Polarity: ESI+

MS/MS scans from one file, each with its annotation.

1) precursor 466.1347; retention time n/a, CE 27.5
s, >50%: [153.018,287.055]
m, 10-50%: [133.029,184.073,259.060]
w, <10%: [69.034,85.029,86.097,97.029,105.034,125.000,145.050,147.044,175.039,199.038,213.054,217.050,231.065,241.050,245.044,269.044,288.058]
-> Composition C21H24NO11+; not identified further. Estimated probability 0.99.
Fragment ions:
- 85.029 C4H5O2+
- 133.029 C8H5O2+
- 147.044 C9H7O2+
- 153.018 C7H5O4+
- 184.073 C9H12O4+•
- 217.050 C12H9O4+
- 231.065 C13H11O4+
- 245.044 C13H9O5+
- 259.060 C14H11O5+
- 287.055 C15H11O6+

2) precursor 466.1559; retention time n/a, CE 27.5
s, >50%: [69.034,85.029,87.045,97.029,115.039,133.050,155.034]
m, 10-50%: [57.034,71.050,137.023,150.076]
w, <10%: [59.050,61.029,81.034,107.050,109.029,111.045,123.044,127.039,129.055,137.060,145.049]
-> Ion C18H28NO13+, likely [M+NH4]+ of C18H24O13; structure open. Estimated probability 0.96.
Fragment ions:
- 57.034 C3H5O+
- 59.050 C3H7O+
- 61.029 C2H5O2+
- 69.034 C4H5O+
- 71.050 C4H7O+
- 81.034 C5H5O+
- 85.029 C4H5O2+
- 87.045 C4H7O2+
- 97.029 C5H5O2+
- 107.050 C7H7O+
- 109.029 C6H5O2+
- 111.045 C6H7O2+
- 115.039 C5H7O3+
- 123.044 C7H7O2+
- 127.039 C6H7O3+
- 129.055 C6H9O3+
- 133.050 C5H9O4+
- 137.023 C7H5O3+
- 137.060 C8H9O2+
- 145.049 C6H9O4+
- 150.076 C5H12NO4+
- 155.034 C7H7O4+
Structure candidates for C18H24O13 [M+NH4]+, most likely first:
- O=C(OC1OC(COC2OCC(O)(CO)C2O)C(O)C(O)C1O)c1ccc(O)c(O)c1, p=0.13
- O=C(O)c1ccc(O)c(OC2OC(COC3OCC(O)(CO)C3O)C(O)C(O)C2O)c1 (in silico), p=0.04
- O=C(O)c1ccc(OC2OC(COC3OCC(O)(CO)C3O)C(O)C(O)C2O)c(O)c1 (in silico), p=0.04
- other, p=0.79

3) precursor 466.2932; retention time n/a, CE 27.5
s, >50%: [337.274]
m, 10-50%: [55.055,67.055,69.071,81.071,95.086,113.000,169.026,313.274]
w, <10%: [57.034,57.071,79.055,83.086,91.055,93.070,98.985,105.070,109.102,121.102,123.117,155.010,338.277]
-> Ion C22H45NO7P+, likely [M+NH4]+ of C22H41O7P; structure open. Class: Glycerophospholipids. Estimated probability 0.93.
Fragment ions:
- 55.055 C4H7+
- 57.034 C3H5O+
- 57.071 C4H9+
- 67.055 C5H7+
- 69.071 C5H9+
- 79.055 C6H7+
- 81.071 C6H9+
- 83.086 C6H11+
- 91.055 C7H7+
- 93.070 C7H9+
- 95.086 C7H11+
- 98.985 H4O4P+
- 105.070 C8H9+
- 109.102 C8H13+
- 113.000 CH6O4P+
- 121.102 C9H13+
- 123.117 C9H15+
- 155.010 C3H8O5P+
- 169.026 C4H10O5P+
- 313.274 C19H37O3+
- 337.274 C21H37O3+
Structure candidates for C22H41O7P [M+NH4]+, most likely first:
- CCCCCC=CCC=CCCCCCCCC(=O)OCC(O)COP(=O)(O)OC, p=0.52
- CCCCCC=CCC=CCCCCCCCC(=O)OC(CO)COP(=O)(O)OC (in silico), p=0.04
- other, p=0.44

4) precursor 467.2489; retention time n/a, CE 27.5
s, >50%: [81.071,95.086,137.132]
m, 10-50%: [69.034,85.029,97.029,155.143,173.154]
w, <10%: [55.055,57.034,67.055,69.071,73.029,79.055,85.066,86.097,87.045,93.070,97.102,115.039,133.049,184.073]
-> Composition C21H39O11+; not identified further. Estimated probability 1.00.
Fragment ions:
- 55.055 C4H7+
- 57.034 C3H5O+
- 67.055 C5H7+
- 69.034 C4H5O+
- 69.071 C5H9+
- 73.029 C3H5O2+
- 79.055 C6H7+
- 81.071 C6H9+
- 85.029 C4H5O2+
- 85.066 C5H9O+
- 87.045 C4H7O2+
- 93.070 C7H9+
- 95.086 C7H11+
- 97.029 C5H5O2+
- 97.102 C7H13+
- 115.039 C5H7O3+
- 133.049 C5H9O4+
- 137.132 C10H17+
- 155.143 C10H19O+
- 173.154 C10H21O2+

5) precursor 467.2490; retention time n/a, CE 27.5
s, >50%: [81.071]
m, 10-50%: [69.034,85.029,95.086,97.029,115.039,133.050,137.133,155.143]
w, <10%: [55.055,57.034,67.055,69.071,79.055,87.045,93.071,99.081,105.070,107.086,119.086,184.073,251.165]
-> Composition C21H39O11+; not identified further. Estimated probability 1.00.
Fragment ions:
- 57.034 C3H5O+
- 67.055 C5H7+
- 69.034 C4H5O+
- 69.071 C5H9+
- 79.055 C6H7+
- 81.071 C6H9+
- 85.029 C4H5O2+
- 87.045 C4H7O2+
- 93.071 C7H9+
- 95.086 C7H11+
- 97.029 C5H5O2+
- 99.081 C6H11O+
- 115.039 C5H7O3+
- 133.050 C5H9O4+
- 137.133 C10H17+
- 155.143 C10H19O+

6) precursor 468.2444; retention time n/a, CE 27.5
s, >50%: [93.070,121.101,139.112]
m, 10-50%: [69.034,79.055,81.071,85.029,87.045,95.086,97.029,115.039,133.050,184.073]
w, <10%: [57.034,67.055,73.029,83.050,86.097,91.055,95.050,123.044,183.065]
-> Ion C20H38NO11+, likely [M+NH4]+ of C20H34O11; structure open. Estimated probability 0.98.
Fragment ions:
- 57.034 C3H5O+
- 67.055 C5H7+
- 69.034 C4H5O+
- 73.029 C3H5O2+
- 79.055 C6H7+
- 81.071 C6H9+
- 83.050 C5H7O+
- 85.029 C4H5O2+
- 87.045 C4H7O2+
- 91.055 C7H7+
- 93.070 C7H9+
- 95.050 C6H7O+
- 95.086 C7H11+
- 97.029 C5H5O2+
- 115.039 C5H7O3+
- 121.101 C9H13+
- 123.044 C7H7O2+
- 133.050 C5H9O4+
- 139.112 C9H15O+
- 183.065 C9H11O4+
- 184.073 C9H12O4+•

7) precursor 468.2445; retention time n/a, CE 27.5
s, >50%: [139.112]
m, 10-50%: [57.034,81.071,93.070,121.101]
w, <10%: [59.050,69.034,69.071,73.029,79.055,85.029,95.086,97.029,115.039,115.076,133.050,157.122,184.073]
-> Ion C20H38NO11+, likely [M+NH4]+ of C20H34O11; structure open. Estimated probability 0.99.
Fragment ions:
- 57.034 C3H5O+
- 73.029 C3H5O2+
- 79.055 C6H7+
- 81.071 C6H9+
- 85.029 C4H5O2+
- 93.070 C7H9+
- 95.086 C7H11+
- 97.029 C5H5O2+
- 121.101 C9H13+
- 139.112 C9H15O+

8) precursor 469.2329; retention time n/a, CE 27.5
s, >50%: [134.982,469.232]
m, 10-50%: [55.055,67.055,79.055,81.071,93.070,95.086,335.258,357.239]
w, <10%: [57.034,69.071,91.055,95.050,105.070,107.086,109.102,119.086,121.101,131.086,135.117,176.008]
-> Ion C22H39NaO7P+, likely [M+Na]+ of C22H39O7P; structure open. Estimated probability 0.95.
Fragment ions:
- 55.055 C4H7+
- 57.034 C3H5O+
- 67.055 C5H7+
- 69.071 C5H9+
- 79.055 C6H7+
- 81.071 C6H9+
- 91.055 C7H7+
- 93.070 C7H9+
- 95.086 C7H11+
- 105.070 C8H9+
- 107.086 C8H11+
- 109.102 C8H13+
- 121.101 C9H13+
- 134.982 CH5NaO4P+
- 469.232 precursor

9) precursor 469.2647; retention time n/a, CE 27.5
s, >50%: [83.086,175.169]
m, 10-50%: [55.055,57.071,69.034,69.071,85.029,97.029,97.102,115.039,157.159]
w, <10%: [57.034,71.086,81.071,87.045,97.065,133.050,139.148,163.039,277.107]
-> Composition C21H41O11+; not identified further. Class: Fatty Acyls. Estimated probability 0.97.
Fragment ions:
- 55.055 C4H7+
- 57.034 C3H5O+
- 57.071 C4H9+
- 69.034 C4H5O+
- 69.071 C5H9+
- 81.071 C6H9+
- 83.086 C6H11+
- 85.029 C4H5O2+
- 87.045 C4H7O2+
- 97.029 C5H5O2+
- 97.102 C7H13+
- 115.039 C5H7O3+
- 133.050 C5H9O4+
- 157.159 C10H21O+
- 175.169 C10H23O2+

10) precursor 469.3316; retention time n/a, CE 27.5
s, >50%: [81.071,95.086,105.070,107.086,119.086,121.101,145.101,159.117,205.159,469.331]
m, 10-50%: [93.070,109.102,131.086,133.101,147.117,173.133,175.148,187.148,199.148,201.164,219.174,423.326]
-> Ion C30H45O4+, likely [M+H]+ of C30H44O4; structure open. Class: Prenol lipids. Estimated probability 0.79.
Fragment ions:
- 81.071 C6H9+
- 93.070 C7H9+
- 95.086 C7H11+
- 105.070 C8H9+
- 107.086 C8H11+
- 109.102 C8H13+
- 119.086 C9H11+
- 121.101 C9H13+
- 131.086 C10H11+
- 133.101 C10H13+
- 145.101 C11H13+
- 147.117 C11H15+
- 159.117 C12H15+
- 173.133 C13H17+
- 175.148 C13H19+
- 187.148 C14H19+
- 199.148 C15H19+
- 201.164 C15H21+
- 205.159 C14H21O+
- 219.174 C15H23O+
- 423.326 C29H43O2+ loss of CH2O2
- 469.331 precursor
Structure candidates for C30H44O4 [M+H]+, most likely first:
- CC1(C(=O)O)CCC2(C)CCC3(C)C(=C2C1)CC(=O)C1C2(C)CCC(=O)C(C)(C)C2CCC13C, p=0.08
- CC1(C)CCC23CCC4(C)C(CCC5C6(C)CC(=O)C(=O)C(C)(C)C6CCC54C)C2C1OC3=O, p=0.03
- other, p=0.89

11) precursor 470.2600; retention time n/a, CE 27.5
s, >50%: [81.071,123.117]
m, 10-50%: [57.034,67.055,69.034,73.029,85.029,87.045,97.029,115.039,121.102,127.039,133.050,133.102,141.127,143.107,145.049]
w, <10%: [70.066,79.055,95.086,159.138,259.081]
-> Ion C20H40NO11+, likely [M+NH4]+ of C20H36O11; structure open. Class: Fatty Acyls. Estimated probability 0.99.
Fragment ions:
- 57.034 C3H5O+
- 67.055 C5H7+
- 69.034 C4H5O+
- 73.029 C3H5O2+
- 79.055 C6H7+
- 81.071 C6H9+
- 85.029 C4H5O2+
- 87.045 C4H7O2+
- 95.086 C7H11+
- 97.029 C5H5O2+
- 115.039 C5H7O3+
- 121.102 C9H13+
- 123.117 C9H15+
- 127.039 C6H7O3+
- 133.050 C5H9O4+
- 133.102 C10H13+
- 141.127 C9H17O+
- 143.107 C8H15O2+
- 145.049 C6H9O4+
- 159.138 C9H19O2+

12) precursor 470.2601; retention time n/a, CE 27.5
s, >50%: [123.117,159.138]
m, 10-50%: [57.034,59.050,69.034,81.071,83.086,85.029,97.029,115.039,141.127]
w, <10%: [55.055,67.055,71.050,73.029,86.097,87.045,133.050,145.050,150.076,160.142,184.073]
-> Ion C20H40NO11+, likely [M+NH4]+ of C20H36O11; structure open. Class: Fatty Acyls. Estimated probability 0.98.
Fragment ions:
- 55.055 C4H7+
- 57.034 C3H5O+
- 59.050 C3H7O+
- 67.055 C5H7+
- 69.034 C4H5O+
- 71.050 C4H7O+
- 73.029 C3H5O2+
- 81.071 C6H9+
- 83.086 C6H11+
- 85.029 C4H5O2+
- 87.045 C4H7O2+
- 97.029 C5H5O2+
- 115.039 C5H7O3+
- 123.117 C9H15+
- 133.050 C5H9O4+
- 141.127 C9H17O+
- 159.138 C9H19O2+

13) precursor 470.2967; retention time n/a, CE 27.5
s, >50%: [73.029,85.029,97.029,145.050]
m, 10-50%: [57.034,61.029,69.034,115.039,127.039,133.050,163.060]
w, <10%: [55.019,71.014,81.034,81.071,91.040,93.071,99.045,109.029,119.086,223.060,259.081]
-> Ion C21H44NO10+, likely [M+NH4]+ of C21H40O10; structure open. Class: Fatty Acyls. Estimated probability 1.00.
Fragment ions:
- 55.019 C3H3O+
- 57.034 C3H5O+
- 61.029 C2H5O2+
- 69.034 C4H5O+
- 71.014 C3H3O2+
- 73.029 C3H5O2+
- 81.034 C5H5O+
- 81.071 C6H9+
- 85.029 C4H5O2+
- 91.040 C3H7O3+
- 93.071 C7H9+
- 97.029 C5H5O2+
- 99.045 C5H7O2+
- 109.029 C6H5O2+
- 115.039 C5H7O3+
- 119.086 C9H11+
- 127.039 C6H7O3+
- 133.050 C5H9O4+
- 145.050 C6H9O4+
- 163.060 C6H11O5+
- 223.060 C11H11O5+
Structure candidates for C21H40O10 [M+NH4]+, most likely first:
- CCCCCCCCCCOC1OC(COC2OCC(O)C(O)C2O)C(O)C(O)C1O (in silico), p=0.15
- other, p=0.85

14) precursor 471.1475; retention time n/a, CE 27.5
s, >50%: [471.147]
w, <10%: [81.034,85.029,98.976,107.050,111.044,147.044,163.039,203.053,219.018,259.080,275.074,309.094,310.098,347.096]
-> Ion C19H28NaO12+, likely [M+Na]+ of C19H28O12; structure open. Class: Organooxygen compounds. Estimated probability 0.93.
Fragment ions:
- 81.034 C5H5O+
- 85.029 C4H5O2+
- 107.050 C7H7O+
- 111.044 C6H7O2+
- 147.044 C9H7O2+
- 163.039 C9H7O3+
- 203.053 C6H12NaO6+
- 259.080 C9H16NaO7+
- 275.074 C9H16NaO8+
- 347.096 C12H20NaO10+
- 471.147 precursor

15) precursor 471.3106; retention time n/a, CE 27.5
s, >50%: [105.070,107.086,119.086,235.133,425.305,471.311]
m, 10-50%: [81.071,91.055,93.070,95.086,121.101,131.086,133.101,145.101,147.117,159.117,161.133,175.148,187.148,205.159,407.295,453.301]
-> Ion C29H43O5+, likely [M+H]+ of C29H42O5; structure open. Estimated probability 0.82.
Fragment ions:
- 81.071 C6H9+
- 91.055 C7H7+
- 93.070 C7H9+
- 95.086 C7H11+
- 105.070 C8H9+
- 107.086 C8H11+
- 119.086 C9H11+
- 121.101 C9H13+
- 131.086 C10H11+
- 133.101 C10H13+
- 145.101 C11H13+
- 147.117 C11H15+
- 159.117 C12H15+
- 161.133 C12H17+
- 175.148 C13H19+
- 187.148 C14H19+
- 205.159 C14H21O+
- 235.133 C14H19O3+
- 407.295 C28H39O2+ loss of CH2O2 + H2O
- 425.305 C28H41O3+ loss of CH2O2
- 453.301 C29H41O4+ loss of H2O
- 471.311 precursor

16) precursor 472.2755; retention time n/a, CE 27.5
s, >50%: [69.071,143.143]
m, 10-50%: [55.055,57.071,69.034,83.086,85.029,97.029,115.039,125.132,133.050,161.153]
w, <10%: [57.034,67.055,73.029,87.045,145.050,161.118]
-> Ion C20H42NO11+, likely [M+NH4]+ of C20H38O11; structure open. Class: Fatty Acyls. Estimated probability 0.96.
Fragment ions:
- 55.055 C4H7+
- 57.034 C3H5O+
- 57.071 C4H9+
- 69.034 C4H5O+
- 69.071 C5H9+
- 83.086 C6H11+
- 85.029 C4H5O2+
- 87.045 C4H7O2+
- 97.029 C5H5O2+
- 115.039 C5H7O3+
- 125.132 C9H17+
- 133.050 C5H9O4+
- 143.143 C9H19O+
- 161.153 C9H21O2+

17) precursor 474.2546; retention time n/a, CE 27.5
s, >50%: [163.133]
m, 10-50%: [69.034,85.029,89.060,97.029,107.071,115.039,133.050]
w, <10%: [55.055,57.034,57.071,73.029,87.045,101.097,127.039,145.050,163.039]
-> Ion C19H40NO12+, likely [M+NH4]+ of C19H36O12; structure open. Class: Organooxygen compounds. Estimated probability 0.98.
Fragment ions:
- 55.055 C4H7+
- 57.034 C3H5O+
- 57.071 C4H9+
- 69.034 C4H5O+
- 73.029 C3H5O2+
- 85.029 C4H5O2+
- 87.045 C4H7O2+
- 89.060 C4H9O2+
- 97.029 C5H5O2+
- 101.097 C6H13O+
- 107.071 C4H11O3+
- 115.039 C5H7O3+
- 133.050 C5H9O4+
- 163.133 C8H19O3+

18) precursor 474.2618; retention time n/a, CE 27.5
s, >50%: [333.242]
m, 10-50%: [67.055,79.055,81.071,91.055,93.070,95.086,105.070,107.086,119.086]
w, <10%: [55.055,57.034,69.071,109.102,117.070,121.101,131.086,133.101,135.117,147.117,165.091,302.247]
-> lysophosphatidylethanolamine; LPE 18:4; C23H40NO7P; [M+H]+.
Fragment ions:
- 55.055 C4H7+
- 57.034 C3H5O+
- 67.055 C5H7+
- 69.071 C5H9+
- 79.055 C6H7+
- 81.071 C6H9+
- 91.055 C7H7+
- 93.070 C7H9+
- 95.086 C7H11+
- 105.070 C8H9+
- 107.086 C8H11+
- 109.102 C8H13+
- 117.070 C9H9+
- 119.086 C9H11+
- 121.101 C9H13+
- 131.086 C10H11+
- 133.101 C10H13+
- 135.117 C10H15+
- 147.117 C11H15+
- 165.091 C10H13O2+
- 333.242 C21H33O3+

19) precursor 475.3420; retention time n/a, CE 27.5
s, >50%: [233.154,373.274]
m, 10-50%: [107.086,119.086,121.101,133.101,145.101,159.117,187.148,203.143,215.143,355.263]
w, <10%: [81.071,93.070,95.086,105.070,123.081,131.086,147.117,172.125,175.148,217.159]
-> Ion formula probably C29H47O5+. Estimated probability 0.80.
Fragment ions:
- 81.071 C6H9+
- 93.070 C7H9+
- 95.086 C7H11+
- 105.070 C8H9+
- 107.086 C8H11+
- 119.086 C9H11+
- 121.101 C9H13+
- 123.081 C8H11O+
- 131.086 C10H11+
- 133.101 C10H13+
- 145.101 C11H13+
- 147.117 C11H15+
- 159.117 C12H15+
- 175.148 C13H19+
- 187.148 C14H19+
- 203.143 C14H19O+
- 215.143 C15H19O+
- 217.159 C15H21O+
- 233.154 C15H21O2+
- 355.263 C24H35O2+
- 373.274 C24H37O3+

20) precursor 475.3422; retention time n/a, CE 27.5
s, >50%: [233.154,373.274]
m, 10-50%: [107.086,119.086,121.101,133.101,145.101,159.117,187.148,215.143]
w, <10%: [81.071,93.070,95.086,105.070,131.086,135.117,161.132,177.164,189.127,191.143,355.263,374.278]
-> Ion formula probably C29H47O5+. Estimated probability 0.80.
Fragment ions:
- 81.071 C6H9+
- 93.070 C7H9+
- 95.086 C7H11+
- 105.070 C8H9+
- 107.086 C8H11+
- 119.086 C9H11+
- 121.101 C9H13+
- 133.101 C10H13+
- 145.101 C11H13+
- 159.117 C12H15+
- 177.164 C13H21+
- 187.148 C14H19+
- 189.127 C13H17O+
- 191.143 C13H19O+
- 215.143 C15H19O+
- 233.154 C15H21O2+
- 355.263 C24H35O2+
- 373.274 C24H37O3+
